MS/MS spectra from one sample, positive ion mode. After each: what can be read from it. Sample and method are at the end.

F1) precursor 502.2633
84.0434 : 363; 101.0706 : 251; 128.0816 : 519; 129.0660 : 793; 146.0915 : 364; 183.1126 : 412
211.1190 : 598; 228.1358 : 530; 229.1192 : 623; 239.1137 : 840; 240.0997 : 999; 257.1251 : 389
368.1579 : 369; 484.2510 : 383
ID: Ion C20H36N7O8+, likely [M+H]+ of C20H35N7O8; structure open. Likely class: Polypeptides. Estimated probability 0.92. It comes off at 85 s.
Fragment ions: 484.2510 C20H34N7O7+; 240.0997 C11H10N7+; 239.1137 C10H15N4O3+; 211.1190 C9H15N4O2+; 183.1126 C9H15N2O2+; 146.0915 C5H12N3O2+; 129.0660 C5H9N2O2+; 128.0816 C5H10N3O+; 101.0706 C4H9N2O+; 84.0434 C4H6NO+
Candidates for C20H35N7O8 [M+H]+, with the chance of each: CC(C)C(NC(=O)C(CCC(N)=O)NC(=O)C(CCC(N)=O)NC(=O)C(N)CCC(N)=O)C(=O)O (in silico) 0.17; other 0.83

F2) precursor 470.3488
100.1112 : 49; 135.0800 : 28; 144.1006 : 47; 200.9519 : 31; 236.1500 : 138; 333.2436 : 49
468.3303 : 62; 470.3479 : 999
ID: Fragments are those of a lyso-DGTS or lyso-DGTA betaine lipid. Mass fits LDGTS 16:2, C26H47NO6, as [M+H]+. It comes off at 347 s.
Fragment ions: 470.3479 C26H48NO6+ precursor; 236.1500 C10H22NO5+; 135.0800 C9H11O+; 100.1112 C6H14N+

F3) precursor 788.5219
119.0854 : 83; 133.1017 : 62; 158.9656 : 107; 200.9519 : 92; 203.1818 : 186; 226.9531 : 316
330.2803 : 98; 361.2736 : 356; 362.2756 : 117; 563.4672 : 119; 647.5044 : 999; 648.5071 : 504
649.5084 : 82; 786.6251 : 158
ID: Lipid: PE 40:8 (C45H74NO8P, [M+H]+). Sum composition; the individual chains are not resolved. It comes off at 740 s.
Fragment ions: 647.5044 C43H67O4+; 563.4672 C35H63O5+; 361.2736 C23H37O3+; 330.2803 C22H36NO+; 133.1017 C10H13+; 119.0854 C9H11+

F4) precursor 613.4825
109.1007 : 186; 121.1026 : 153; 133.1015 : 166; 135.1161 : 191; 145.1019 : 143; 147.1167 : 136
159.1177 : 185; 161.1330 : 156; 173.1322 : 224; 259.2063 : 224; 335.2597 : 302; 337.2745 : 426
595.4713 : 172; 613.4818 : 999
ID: Ion C39H65O5+, likely [M+H]+ of C39H64O5; structure open. Estimated probability 0.95. It comes off at 589 s.
Fragment ions: 613.4818 C39H65O5+ precursor; 595.4713 C39H63O4+; 337.2745 C21H37O3+; 259.2063 C18H27O+; 173.1322 C13H17+; 161.1330 C12H17+; 147.1167 C11H15+; 145.1019 C11H13+; 135.1161 C10H15+; 133.1015 C10H13+; 109.1007 C8H13+

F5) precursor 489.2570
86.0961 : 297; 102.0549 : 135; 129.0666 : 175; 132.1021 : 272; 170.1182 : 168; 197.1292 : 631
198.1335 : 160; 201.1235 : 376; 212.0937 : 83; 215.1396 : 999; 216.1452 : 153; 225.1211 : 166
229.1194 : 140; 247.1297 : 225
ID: Ion C21H37N4O9+, likely [M+H]+ of C21H36N4O9; structure open. Likely class: Polypeptides. Estimated probability 0.97. It comes off at 237 s.
Fragment ions: 247.1297 C10H19N2O5+; 229.1194 C13H15N3O+•; 215.1396 C10H19N2O3+; 201.1235 C9H17N2O3+; 197.1292 C10H17N2O2+; 170.1182 C9H16NO2+; 132.1021 C6H14NO2+; 129.0666 C5H9N2O2+; 102.0549 C4H8NO2+; 86.0961 C5H12N+

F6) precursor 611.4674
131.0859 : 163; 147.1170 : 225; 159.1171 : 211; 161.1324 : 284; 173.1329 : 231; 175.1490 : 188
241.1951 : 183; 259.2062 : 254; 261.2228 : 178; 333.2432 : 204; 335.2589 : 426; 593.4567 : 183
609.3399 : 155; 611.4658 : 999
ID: Ion formula C39H63O5+; adduct and structure open. Estimated probability 0.99. It comes off at 570 s.
Fragment ions: 611.4658 C39H63O5+ precursor; 593.4567 C39H61O4+; 335.2589 C21H35O3+; 333.2432 C21H33O3+; 259.2062 C18H27O+; 241.1951 C18H25+; 173.1329 C13H17+; 161.1324 C12H17+; 159.1171 C12H15+; 147.1170 C11H15+; 131.0859 C10H11+

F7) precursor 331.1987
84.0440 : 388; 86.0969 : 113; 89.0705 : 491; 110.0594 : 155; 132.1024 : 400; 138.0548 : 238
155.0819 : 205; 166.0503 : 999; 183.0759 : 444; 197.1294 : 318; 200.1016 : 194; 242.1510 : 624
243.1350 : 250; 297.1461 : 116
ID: Ion C14H27N4O5+, likely [M+H]+ of C14H26N4O5; structure open. Estimated probability 0.99. It comes off at 173 s.
Fragment ions: 243.1350 C14H17N3O+•; 200.1016 C8H14N3O3+; 183.0759 C8H11N2O3+; 166.0503 C8H8NO3+; 155.0819 C7H11N2O2+; 138.0548 C7H8NO2+; 132.1024 C6H14NO2+; 110.0594 C6H8NO+; 89.0705 C3H9N2O+; 86.0969 C5H12N+; 84.0440 C4H6NO+
Candidates for C14H26N4O5 [M+H]+, with the chance of each: Ala-Gln-Leu, CC(C)CC(NC(=O)C(CCC(N)=O)NC(=O)C(C)N)C(=O)O 0.27; Ala-Gln-Ile, CCC(C)C(NC(=O)C(CCC(N)=O)NC(=O)C(C)N)C(=O)O 0.05; other 0.68

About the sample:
Sample origin: Kyphosus sandwicensis
Instrument: maXis
Preparation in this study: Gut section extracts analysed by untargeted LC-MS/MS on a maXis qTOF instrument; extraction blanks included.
Treatment: Sargassum diet
Material: stomach
Setting: farmed
Data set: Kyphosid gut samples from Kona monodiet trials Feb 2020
